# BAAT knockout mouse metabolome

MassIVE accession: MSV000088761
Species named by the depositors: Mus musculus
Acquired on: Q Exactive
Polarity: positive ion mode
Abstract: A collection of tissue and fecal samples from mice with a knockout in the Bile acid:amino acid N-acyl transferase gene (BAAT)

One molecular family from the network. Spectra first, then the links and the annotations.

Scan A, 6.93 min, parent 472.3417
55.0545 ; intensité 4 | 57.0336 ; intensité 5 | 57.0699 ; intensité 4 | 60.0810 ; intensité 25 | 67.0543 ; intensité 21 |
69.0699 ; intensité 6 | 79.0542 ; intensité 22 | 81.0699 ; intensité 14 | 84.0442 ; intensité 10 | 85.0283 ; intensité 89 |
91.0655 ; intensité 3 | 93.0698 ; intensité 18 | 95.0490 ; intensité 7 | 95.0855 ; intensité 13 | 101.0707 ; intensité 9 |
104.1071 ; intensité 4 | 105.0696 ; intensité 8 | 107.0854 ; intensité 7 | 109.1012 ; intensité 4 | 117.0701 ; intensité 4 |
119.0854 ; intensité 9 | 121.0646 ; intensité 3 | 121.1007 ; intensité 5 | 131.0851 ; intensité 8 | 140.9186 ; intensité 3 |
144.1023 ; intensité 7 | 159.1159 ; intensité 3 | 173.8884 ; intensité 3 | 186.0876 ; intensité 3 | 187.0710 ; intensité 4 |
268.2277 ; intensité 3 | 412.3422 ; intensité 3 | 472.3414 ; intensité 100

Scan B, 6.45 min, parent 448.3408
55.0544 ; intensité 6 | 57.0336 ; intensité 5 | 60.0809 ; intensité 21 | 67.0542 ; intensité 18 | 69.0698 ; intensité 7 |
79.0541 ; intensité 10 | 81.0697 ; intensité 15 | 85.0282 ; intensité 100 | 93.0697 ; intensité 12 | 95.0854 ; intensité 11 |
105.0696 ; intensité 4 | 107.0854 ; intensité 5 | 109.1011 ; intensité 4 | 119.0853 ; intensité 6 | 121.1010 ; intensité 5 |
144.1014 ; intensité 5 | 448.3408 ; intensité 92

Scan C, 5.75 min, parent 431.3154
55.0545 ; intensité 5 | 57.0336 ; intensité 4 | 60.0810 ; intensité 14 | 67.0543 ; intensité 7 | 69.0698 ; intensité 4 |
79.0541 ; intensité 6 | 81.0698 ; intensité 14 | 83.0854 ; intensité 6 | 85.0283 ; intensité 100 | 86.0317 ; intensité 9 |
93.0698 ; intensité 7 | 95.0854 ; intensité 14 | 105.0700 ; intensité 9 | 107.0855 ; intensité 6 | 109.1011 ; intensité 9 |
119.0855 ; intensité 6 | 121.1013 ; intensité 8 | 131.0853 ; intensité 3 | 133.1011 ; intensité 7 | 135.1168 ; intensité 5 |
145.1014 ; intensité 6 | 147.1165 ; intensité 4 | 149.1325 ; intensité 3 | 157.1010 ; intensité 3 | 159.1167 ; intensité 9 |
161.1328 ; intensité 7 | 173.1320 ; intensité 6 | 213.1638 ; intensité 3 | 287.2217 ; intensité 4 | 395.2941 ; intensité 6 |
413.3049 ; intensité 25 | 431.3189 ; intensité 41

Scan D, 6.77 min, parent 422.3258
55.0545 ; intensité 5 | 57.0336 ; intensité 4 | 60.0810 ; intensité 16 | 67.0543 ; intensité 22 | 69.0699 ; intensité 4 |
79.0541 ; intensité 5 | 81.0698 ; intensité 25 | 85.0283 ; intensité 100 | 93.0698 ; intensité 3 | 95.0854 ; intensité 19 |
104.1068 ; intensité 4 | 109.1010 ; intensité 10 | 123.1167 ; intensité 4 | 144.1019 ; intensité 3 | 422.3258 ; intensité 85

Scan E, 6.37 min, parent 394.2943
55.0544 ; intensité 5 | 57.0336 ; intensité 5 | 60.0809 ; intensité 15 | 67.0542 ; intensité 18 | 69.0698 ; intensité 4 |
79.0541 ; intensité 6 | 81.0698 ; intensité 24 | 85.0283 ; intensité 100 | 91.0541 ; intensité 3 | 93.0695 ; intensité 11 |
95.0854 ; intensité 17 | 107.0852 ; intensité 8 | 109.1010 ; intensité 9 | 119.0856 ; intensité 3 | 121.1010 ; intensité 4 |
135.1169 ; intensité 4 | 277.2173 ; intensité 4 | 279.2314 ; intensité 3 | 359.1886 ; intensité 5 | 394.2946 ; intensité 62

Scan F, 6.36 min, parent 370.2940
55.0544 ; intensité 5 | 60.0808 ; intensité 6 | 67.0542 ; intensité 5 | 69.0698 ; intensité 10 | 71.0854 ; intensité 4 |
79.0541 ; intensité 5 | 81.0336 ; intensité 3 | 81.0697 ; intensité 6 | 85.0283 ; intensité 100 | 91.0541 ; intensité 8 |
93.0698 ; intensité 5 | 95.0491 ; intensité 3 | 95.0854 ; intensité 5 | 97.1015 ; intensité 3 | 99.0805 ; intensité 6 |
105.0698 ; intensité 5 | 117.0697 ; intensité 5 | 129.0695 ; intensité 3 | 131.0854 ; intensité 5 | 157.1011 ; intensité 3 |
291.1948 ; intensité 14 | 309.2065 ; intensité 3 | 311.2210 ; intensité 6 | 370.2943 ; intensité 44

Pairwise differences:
B = E +C4H6 (54.0465)
B = D +C2H2 (26.0150)
A = B +C2 (24.0009)
B = C +H3N (17.0254)
B = F +C6H6 (78.0468)

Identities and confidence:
B: CAR 20:4, C27H45NO4, [M+H]+ (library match). Compound class: acylcarnitine.
E: Ion formula C23H40NO4+; adduct and structure open. Class: Fatty Acyls.
D: Level 3: CAR 18:3 | C25H43NO4 | [M+H]+.
A: Ion formula C29H46NO4+; adduct and structure open. Class: Fatty Acyls.
C: Ion formula probably C27H43O4+.
F: acylcarnitine; CAR 14:1; C21H39NO4; [M+H]+.
